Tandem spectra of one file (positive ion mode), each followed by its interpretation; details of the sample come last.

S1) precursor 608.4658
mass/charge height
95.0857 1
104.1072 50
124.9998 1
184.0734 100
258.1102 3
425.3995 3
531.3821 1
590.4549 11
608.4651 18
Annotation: lysophosphatidylcholine; LPC 24:0; C32H66NO7P; [M+H]+. Branching and the place of the chain on the backbone are not determined. Elutes at 2664 s.
Assigned peaks: 104.1072 C5H14NO+; 184.0734 C5H15NO4P+; 590.4549 C32H65NO6P+ (loss of H2O); 608.4651 precursor

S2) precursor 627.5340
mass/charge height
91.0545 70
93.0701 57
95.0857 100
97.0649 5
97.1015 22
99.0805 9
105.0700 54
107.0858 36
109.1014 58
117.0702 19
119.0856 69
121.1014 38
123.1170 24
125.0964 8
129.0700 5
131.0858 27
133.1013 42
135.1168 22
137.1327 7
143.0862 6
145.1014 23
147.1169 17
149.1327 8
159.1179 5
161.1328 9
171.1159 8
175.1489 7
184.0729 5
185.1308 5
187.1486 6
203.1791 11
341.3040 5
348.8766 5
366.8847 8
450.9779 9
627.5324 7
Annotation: Likely formula C41H72O5 ([M+H-H2O]+, ion C41H71O4+). Class: Glycerolipids. Estimated probability 0.96. Elutes at 2758 s.
Assigned peaks: 91.0545 C7H7+; 93.0701 C7H9+; 95.0857 C7H11+; 97.0649 C6H9O+; 97.1015 C7H13+; 99.0805 C6H11O+; 105.0700 C8H9+; 107.0858 C8H11+; 109.1014 C8H13+; 117.0702 C9H9+; 119.0856 C9H11+; 121.1014 C9H13+; 123.1170 C9H15+; 125.0964 C8H13O+; 129.0700 C10H9+; 131.0858 C10H11+; 133.1013 C10H13+; 135.1168 C10H15+; 137.1327 C10H17+; 143.0862 C11H11+; 145.1014 C11H13+; 147.1169 C11H15+; 149.1327 C11H17+; 159.1179 C12H15+; 161.1328 C12H17+; 175.1489 C13H19+; 187.1486 C14H19+; 203.1791 C15H23+; 341.3040 C21H41O3+; 627.5324 precursor

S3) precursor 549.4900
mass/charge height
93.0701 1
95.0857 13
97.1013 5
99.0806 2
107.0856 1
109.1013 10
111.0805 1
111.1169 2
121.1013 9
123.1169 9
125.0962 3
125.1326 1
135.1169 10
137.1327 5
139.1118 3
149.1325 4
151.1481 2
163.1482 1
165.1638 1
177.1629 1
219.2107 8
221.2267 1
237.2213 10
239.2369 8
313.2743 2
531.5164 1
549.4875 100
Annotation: Likely formula C35H66O5 ([M+H-H2O]+, ion C35H65O4+). Class: Glycerolipids. Estimated probability 0.91. Elutes at 2790 s.
Assigned peaks: 93.0701 C7H9+; 95.0857 C7H11+; 97.1013 C7H13+; 99.0806 C6H11O+; 107.0856 C8H11+; 109.1013 C8H13+; 111.0805 C7H11O+; 111.1169 C8H15+; 121.1013 C9H13+; 123.1169 C9H15+; 125.0962 C8H13O+; 125.1326 C9H17+; 135.1169 C10H15+; 137.1327 C10H17+; 139.1118 C9H15O+; 149.1325 C11H17+; 151.1481 C11H19+; 163.1482 C12H19+; 165.1638 C12H21+; 219.2107 C16H27+; 221.2267 C16H29+; 237.2213 C16H29O+; 239.2369 C16H31O+; 313.2743 C19H37O3+; 549.4875 precursor

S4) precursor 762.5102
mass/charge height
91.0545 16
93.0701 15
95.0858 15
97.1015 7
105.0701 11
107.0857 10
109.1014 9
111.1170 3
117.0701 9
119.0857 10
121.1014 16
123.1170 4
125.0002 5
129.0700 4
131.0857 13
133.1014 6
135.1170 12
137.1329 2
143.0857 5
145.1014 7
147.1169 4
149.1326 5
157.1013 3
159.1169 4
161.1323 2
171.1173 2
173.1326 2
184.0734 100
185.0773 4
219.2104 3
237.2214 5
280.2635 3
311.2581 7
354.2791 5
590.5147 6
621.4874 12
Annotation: Ion formula C43H73NO8P+; adduct and structure open. Class: Glycerophospholipids. Estimated probability 1.00. Elutes at 2825 s.
Assigned peaks: 91.0545 C7H7+; 93.0701 C7H9+; 95.0858 C7H11+; 97.1015 C7H13+; 105.0701 C8H9+; 107.0857 C8H11+; 109.1014 C8H13+; 117.0701 C9H9+; 119.0857 C9H11+; 121.1014 C9H13+; 123.1170 C9H15+; 125.0002 C2H6O4P+; 129.0700 C10H9+; 131.0857 C10H11+; 133.1014 C10H13+; 135.1170 C10H15+; 143.0857 C11H11+; 145.1014 C11H13+; 149.1326 C11H17+; 159.1169 C12H15+; 184.0734 C5H15NO4P+; 237.2214 C16H29O+; 311.2581 C19H35O3+; 590.5147 C37H68NO4+ (loss of C6H5O4P)

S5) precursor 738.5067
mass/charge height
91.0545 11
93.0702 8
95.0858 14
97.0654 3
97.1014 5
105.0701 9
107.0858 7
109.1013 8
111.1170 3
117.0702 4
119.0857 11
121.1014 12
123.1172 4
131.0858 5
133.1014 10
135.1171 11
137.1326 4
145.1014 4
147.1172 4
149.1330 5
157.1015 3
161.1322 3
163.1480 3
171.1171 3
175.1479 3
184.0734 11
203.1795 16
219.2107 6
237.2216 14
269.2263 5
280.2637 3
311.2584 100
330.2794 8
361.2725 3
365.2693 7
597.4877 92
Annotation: Ion formula C41H73NO8P+; adduct and structure open. Class: Glycerophospholipids. Estimated probability 1.00. Elutes at 2890 s.
Assigned peaks: 91.0545 C7H7+; 93.0702 C7H9+; 95.0858 C7H11+; 97.1014 C7H13+; 105.0701 C8H9+; 107.0858 C8H11+; 109.1013 C8H13+; 117.0702 C9H9+; 119.0857 C9H11+; 121.1014 C9H13+; 123.1172 C9H15+; 131.0858 C10H11+; 133.1014 C10H13+; 135.1171 C10H15+; 145.1014 C11H13+; 147.1172 C11H15+; 149.1330 C11H17+; 184.0734 C5H15NO4P+; 203.1795 C15H23+; 219.2107 C16H27+; 237.2216 C16H29O+; 269.2263 C20H29+; 311.2584 C19H35O3+; 330.2794 C22H36NO+; 365.2693 C22H37O4+; 597.4877 C39H65O4+ (loss of C2H8NO4P)

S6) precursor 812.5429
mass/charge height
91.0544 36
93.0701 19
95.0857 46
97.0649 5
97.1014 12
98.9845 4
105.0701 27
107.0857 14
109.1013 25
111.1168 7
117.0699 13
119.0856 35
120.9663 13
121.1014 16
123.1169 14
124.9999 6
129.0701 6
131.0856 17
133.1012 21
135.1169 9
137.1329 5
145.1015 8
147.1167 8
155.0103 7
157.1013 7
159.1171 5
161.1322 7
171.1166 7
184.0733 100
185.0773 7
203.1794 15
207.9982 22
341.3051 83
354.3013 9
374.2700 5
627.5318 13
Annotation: Likely formula C44H78NO10P ([M+H]+, ion C44H79NO10P+). Class: Glycerophospholipids. Estimated probability 0.99. Elutes at 2907 s.
Assigned peaks: 91.0544 C7H7+; 93.0701 C7H9+; 95.0857 C7H11+; 97.0649 C6H9O+; 97.1014 C7H13+; 98.9845 H4O4P+; 105.0701 C8H9+; 107.0857 C8H11+; 109.1013 C8H13+; 111.1168 C8H15+; 117.0699 C9H9+; 119.0856 C9H11+; 121.1014 C9H13+; 123.1169 C9H15+; 124.9999 C2H6O4P+; 129.0701 C10H9+; 131.0856 C10H11+; 133.1012 C10H13+; 135.1169 C10H15+; 137.1329 C10H17+; 145.1015 C11H13+; 147.1167 C11H15+; 155.0103 C3H8O5P+; 157.1013 C12H13+; 159.1171 C12H15+; 161.1322 C12H17+; 171.1166 C13H15+; 184.0733 C5H15NO4P+; 203.1794 C15H23+; 341.3051 C21H41O3+; 354.3013 C21H40NO3+; 374.2700 C23H36NO3+

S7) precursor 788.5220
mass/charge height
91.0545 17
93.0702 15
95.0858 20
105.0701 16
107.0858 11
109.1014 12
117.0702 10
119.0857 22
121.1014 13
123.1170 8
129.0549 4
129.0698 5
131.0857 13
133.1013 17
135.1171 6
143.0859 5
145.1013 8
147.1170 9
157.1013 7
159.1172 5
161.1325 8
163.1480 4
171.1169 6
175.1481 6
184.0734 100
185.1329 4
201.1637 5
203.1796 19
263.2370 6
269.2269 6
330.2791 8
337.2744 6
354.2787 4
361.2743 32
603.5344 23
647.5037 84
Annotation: Ion formula C45H75NO8P+; adduct and structure open. Class: Glycerophospholipids. Estimated probability 1.00. Elutes at 2931 s.
Assigned peaks: 91.0545 C7H7+; 93.0702 C7H9+; 95.0858 C7H11+; 105.0701 C8H9+; 107.0858 C8H11+; 109.1014 C8H13+; 117.0702 C9H9+; 119.0857 C9H11+; 121.1014 C9H13+; 123.1170 C9H15+; 129.0698 C10H9+; 131.0857 C10H11+; 133.1013 C10H13+; 135.1171 C10H15+; 143.0859 C11H11+; 145.1013 C11H13+; 147.1170 C11H15+; 157.1013 C12H13+; 159.1172 C12H15+; 161.1325 C12H17+; 171.1169 C13H15+; 175.1481 C13H19+; 184.0734 C5H15NO4P+; 201.1637 C15H21+; 203.1796 C15H23+; 263.2370 C18H31O+; 269.2269 C20H29+; 330.2791 C22H36NO+; 337.2744 C21H37O3+; 361.2743 C23H37O3+; 603.5344 C39H71O4+ (loss of C6H4NO4P); 647.5037 C43H67O4+ (loss of C2H8NO4P)

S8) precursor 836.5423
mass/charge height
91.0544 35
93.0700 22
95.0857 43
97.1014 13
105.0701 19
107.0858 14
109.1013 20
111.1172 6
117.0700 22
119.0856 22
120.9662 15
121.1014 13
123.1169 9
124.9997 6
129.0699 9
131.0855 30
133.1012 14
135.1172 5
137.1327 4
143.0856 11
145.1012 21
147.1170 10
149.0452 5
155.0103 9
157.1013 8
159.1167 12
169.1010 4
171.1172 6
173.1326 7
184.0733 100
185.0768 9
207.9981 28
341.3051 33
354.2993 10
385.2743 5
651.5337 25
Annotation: Lipid PS 40:6 (C46H78NO10P, [M+H]+); chains and positions are not fixed. Estimated probability 0.92. Elutes at 3009 s.
Assigned peaks: 91.0544 C7H7+; 93.0700 C7H9+; 95.0857 C7H11+; 97.1014 C7H13+; 105.0701 C8H9+; 107.0858 C8H11+; 109.1013 C8H13+; 111.1172 C8H15+; 117.0700 C9H9+; 119.0856 C9H11+; 121.1014 C9H13+; 123.1169 C9H15+; 124.9997 C2H6O4P+; 129.0699 C10H9+; 131.0855 C10H11+; 133.1012 C10H13+; 135.1172 C10H15+; 137.1327 C10H17+; 143.0856 C11H11+; 145.1012 C11H13+; 147.1170 C11H15+; 149.0452 C5H9O5+; 155.0103 C3H8O5P+; 157.1013 C12H13+; 159.1167 C12H15+; 169.1010 C13H13+; 171.1172 C13H15+; 173.1326 C13H17+; 184.0733 C5H15NO4P+; 341.3051 C21H41O3+; 354.2993 C21H40NO3+; 385.2743 C25H37O3+

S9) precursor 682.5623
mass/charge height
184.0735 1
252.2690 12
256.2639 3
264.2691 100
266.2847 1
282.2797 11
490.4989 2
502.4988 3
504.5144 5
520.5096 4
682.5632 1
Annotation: Likely formula C40H77NO8 ([M+H-H2O]+, ion C40H76NO7+). Estimated probability 0.99. Elutes at 3046 s.
Assigned peaks: 252.2690 C17H34N+; 264.2691 C18H34N+; 282.2797 C18H36NO+; 504.5144 C34H66NO+ (loss of C6H10O6); 682.5632 precursor

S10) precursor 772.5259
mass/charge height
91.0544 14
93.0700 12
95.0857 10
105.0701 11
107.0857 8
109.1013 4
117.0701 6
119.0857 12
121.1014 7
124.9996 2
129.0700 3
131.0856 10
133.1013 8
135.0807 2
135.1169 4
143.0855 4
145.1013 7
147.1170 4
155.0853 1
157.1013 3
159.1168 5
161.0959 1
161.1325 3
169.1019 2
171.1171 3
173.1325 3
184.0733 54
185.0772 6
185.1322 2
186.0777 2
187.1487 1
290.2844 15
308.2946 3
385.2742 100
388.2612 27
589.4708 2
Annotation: Ion formula C45H75NO7P+; adduct and structure open. Estimated probability 0.99. Elutes at 3059 s.
Assigned peaks: 91.0544 C7H7+; 93.0700 C7H9+; 95.0857 C7H11+; 105.0701 C8H9+; 107.0857 C8H11+; 109.1013 C8H13+; 117.0701 C9H9+; 119.0857 C9H11+; 121.1014 C9H13+; 131.0856 C10H11+; 133.1013 C10H13+; 145.1013 C11H13+; 159.1168 C12H15+; 184.0733 C5H15NO4P+; 290.2844 C20H36N+; 385.2742 C25H37O3+; 388.2612 C20H39NO4P+

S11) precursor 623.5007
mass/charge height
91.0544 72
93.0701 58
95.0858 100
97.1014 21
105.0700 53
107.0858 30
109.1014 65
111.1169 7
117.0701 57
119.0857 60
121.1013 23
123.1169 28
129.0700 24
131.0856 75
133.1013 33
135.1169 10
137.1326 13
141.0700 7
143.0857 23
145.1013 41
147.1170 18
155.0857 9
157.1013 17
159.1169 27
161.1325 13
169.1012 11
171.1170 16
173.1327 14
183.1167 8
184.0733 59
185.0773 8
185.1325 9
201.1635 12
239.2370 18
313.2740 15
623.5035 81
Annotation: Formula only (level 4): ion C41H67O4+; adduct uncertain. Elutes at 3084 s.
Assigned peaks: 91.0544 C7H7+; 93.0701 C7H9+; 95.0858 C7H11+; 97.1014 C7H13+; 105.0700 C8H9+; 107.0858 C8H11+; 109.1014 C8H13+; 111.1169 C8H15+; 117.0701 C9H9+; 119.0857 C9H11+; 121.1013 C9H13+; 123.1169 C9H15+; 129.0700 C10H9+; 131.0856 C10H11+; 133.1013 C10H13+; 135.1169 C10H15+; 137.1326 C10H17+; 141.0700 C11H9+; 143.0857 C11H11+; 145.1013 C11H13+; 147.1170 C11H15+; 155.0857 C12H11+; 157.1013 C12H13+; 159.1169 C12H15+; 161.1325 C12H17+; 169.1012 C13H13+; 171.1170 C13H15+; 173.1327 C13H17+; 183.1167 C14H15+; 184.0733 C9H12O4+•; 185.1325 C14H17+; 201.1635 C15H21+; 239.2370 C16H31O+; 313.2740 C19H37O3+; 623.5035 precursor

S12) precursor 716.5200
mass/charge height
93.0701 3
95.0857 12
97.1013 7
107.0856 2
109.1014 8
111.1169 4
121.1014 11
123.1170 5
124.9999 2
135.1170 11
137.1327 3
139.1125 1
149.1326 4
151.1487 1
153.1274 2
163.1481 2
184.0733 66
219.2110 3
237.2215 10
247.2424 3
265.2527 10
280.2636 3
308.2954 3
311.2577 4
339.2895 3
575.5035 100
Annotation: Ion formula C39H75NO8P+; adduct and structure open. Class: Glycerophospholipids. Estimated probability 1.00. Elutes at 3132 s.
Assigned peaks: 95.0857 C7H11+; 97.1013 C7H13+; 109.1014 C8H13+; 111.1169 C8H15+; 121.1014 C9H13+; 123.1170 C9H15+; 135.1170 C10H15+; 149.1326 C11H17+; 184.0733 C5H15NO4P+; 237.2215 C16H29O+; 265.2527 C18H33O+; 575.5035 C37H67O4+ (loss of C2H8NO4P)

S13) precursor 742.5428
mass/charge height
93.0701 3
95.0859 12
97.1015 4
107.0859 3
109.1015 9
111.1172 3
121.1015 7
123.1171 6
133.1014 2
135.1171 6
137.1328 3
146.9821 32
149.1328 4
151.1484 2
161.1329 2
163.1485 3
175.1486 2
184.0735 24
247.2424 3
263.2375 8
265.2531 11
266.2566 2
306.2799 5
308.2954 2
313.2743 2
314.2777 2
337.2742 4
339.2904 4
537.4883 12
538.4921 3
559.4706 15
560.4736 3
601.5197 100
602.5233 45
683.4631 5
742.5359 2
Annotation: Ion formula C41H77NO8P+; adduct and structure open. Class: Glycerophospholipids. Estimated probability 1.00. Elutes at 3185 s.
Assigned peaks: 95.0859 C7H11+; 97.1015 C7H13+; 109.1015 C8H13+; 121.1015 C9H13+; 123.1171 C9H15+; 135.1171 C10H15+; 149.1328 C11H17+; 184.0735 C5H15NO4P+; 263.2375 C18H31O+; 265.2531 C18H33O+; 306.2799 C20H36NO+; 537.4883 C34H65O4+; 559.4706 C36H63O4+ (loss of C5H14NO4P); 601.5197 C39H69O4+ (loss of C2H8NO4P); 683.4631 C38H68O8P+ (loss of C3H9N); 742.5359 precursor

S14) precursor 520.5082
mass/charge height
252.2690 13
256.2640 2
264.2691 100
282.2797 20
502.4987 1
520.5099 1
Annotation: Lipid: Cer 18:1;O2/16:0 (C34H67NO3, [M+H-H2O]+). Double-bond positions are not determined. Elutes at 3272 s.
Assigned peaks: 252.2690 C17H34N+; 264.2691 C18H34N+; 282.2797 C18H36NO+; 520.5099 precursor

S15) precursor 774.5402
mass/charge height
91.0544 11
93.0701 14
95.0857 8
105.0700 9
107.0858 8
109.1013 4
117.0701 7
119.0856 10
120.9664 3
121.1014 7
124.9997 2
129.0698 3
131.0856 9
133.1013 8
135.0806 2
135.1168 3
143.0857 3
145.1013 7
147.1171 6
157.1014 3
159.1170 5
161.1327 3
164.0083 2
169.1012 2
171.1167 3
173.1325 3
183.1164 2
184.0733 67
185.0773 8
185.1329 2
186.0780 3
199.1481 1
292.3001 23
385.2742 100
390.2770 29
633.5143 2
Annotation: Ion formula C45H77NO7P+; adduct and structure open. Estimated probability 1.00. Elutes at 3280 s.
Assigned peaks: 91.0544 C7H7+; 93.0701 C7H9+; 95.0857 C7H11+; 105.0700 C8H9+; 107.0858 C8H11+; 117.0701 C9H9+; 119.0856 C9H11+; 121.1014 C9H13+; 131.0856 C10H11+; 133.1013 C10H13+; 145.1013 C11H13+; 147.1171 C11H15+; 159.1170 C12H15+; 184.0733 C5H15NO4P+; 292.3001 C20H38N+; 385.2742 C25H37O3+; 390.2770 C20H41NO4P+

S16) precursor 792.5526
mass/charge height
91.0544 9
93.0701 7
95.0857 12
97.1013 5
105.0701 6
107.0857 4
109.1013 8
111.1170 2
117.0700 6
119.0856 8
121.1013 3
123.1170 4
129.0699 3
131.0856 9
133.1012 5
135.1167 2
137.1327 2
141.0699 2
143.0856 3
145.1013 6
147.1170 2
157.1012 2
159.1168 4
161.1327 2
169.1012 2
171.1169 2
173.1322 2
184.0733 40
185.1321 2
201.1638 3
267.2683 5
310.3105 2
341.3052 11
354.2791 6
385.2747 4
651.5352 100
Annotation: Ion formula C45H79NO8P+; adduct and structure open. Class: Glycerophospholipids. Estimated probability 1.00. Elutes at 3328 s.
Assigned peaks: 91.0544 C7H7+; 93.0701 C7H9+; 95.0857 C7H11+; 97.1013 C7H13+; 105.0701 C8H9+; 107.0857 C8H11+; 109.1013 C8H13+; 117.0700 C9H9+; 119.0856 C9H11+; 123.1170 C9H15+; 131.0856 C10H11+; 133.1012 C10H13+; 145.1013 C11H13+; 184.0733 C5H15NO4P+; 267.2683 C18H35O+; 341.3052 C21H41O3+; 385.2747 C25H37O3+; 651.5352 C43H71O4+ (loss of C2H8NO4P)

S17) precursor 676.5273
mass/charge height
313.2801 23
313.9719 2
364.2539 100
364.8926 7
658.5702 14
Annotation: Ion formula C37H75NO7P+; adduct and structure open. Class: Glycerophospholipids. Estimated probability 0.91. Elutes at 3400 s.

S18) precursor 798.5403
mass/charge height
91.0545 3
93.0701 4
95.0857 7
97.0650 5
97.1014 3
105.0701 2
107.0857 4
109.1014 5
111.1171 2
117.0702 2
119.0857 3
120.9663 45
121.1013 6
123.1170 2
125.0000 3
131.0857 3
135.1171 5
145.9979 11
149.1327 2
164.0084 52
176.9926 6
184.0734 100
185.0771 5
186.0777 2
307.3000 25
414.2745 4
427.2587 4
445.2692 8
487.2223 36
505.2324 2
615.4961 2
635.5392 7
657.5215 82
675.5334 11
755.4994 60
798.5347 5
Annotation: Ion formula C45H78NNaO7P+; adduct and structure open. Class: Glycerophospholipids. Estimated probability 0.92. Elutes at 3412 s.
Assigned peaks: 93.0701 C7H9+; 95.0857 C7H11+; 97.0650 C6H9O+; 107.0857 C8H11+; 109.1014 C8H13+; 121.1013 C9H13+; 135.1171 C10H15+; 145.9979 C2H6NNaO3P+; 164.0084 C2H8NNaO4P+; 176.9926 C3H7NaO5P+; 307.3000 C21H39O+; 414.2745 C20H42NNaO4P+; 427.2587 C21H41NaO5P+; 445.2692 C21H43NaO6P+; 487.2223 C25H37NaO6P+; 657.5215 C43H70NaO3+ (loss of C2H8NO4P); 755.4994 C43H73NaO7P+ (loss of C2H5N); 798.5347 precursor

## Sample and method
Organism or sample type: Mus musculus
Acquired on: LTQ Orbitrap Velos
Preparation in this study: MPLEx chloroform/methanol extraction of homogenized lung; lipid (organic) phase analyzed by LC-MS/MS on LTQ Orbitrap Velos, positive mode.
Run details: method: lipidomics LC-MS/MS positive mode, LTQ Orbitrap Velos; material: lung; time: 2 days
Title: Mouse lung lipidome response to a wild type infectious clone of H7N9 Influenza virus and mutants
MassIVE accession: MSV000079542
